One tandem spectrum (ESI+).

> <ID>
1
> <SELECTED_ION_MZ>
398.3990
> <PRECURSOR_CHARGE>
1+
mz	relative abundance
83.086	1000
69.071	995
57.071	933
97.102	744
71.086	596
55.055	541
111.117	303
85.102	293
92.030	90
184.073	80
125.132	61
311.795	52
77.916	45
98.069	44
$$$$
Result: Tentative composition C25H52NO2+. Estimated probability 0.78. Retention time: 1361 s.
Peak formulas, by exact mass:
- 55.055 C4H7+
- 57.071 C4H9+
- 69.071 C5H9+
- 71.086 C5H11+
- 83.086 C6H11+
- 85.102 C6H13+
- 97.102 C7H13+
- 111.117 C8H15+
- 125.132 C9H17+

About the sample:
Organism: Caenorhabditis elegans
Instrument: Q Exactive HF
Preparation in this study: Methanol extraction of lyophilized worm pellets or spent medium; Vanquish UHPLC, Hypersil GOLD C18, water-acetonitrile with 0.1% formic acid; Q Exactive HF, positive mode, MS2 acquisition.
Run details: method: MS2 acquisition: top5; genotype: glo-1 null mutant; material: worm body (endo-metabolome)
Study: Modular metabolite assembly in C. elegans depends on carboxylesterases and formation of lysosome-related organelles
Accession: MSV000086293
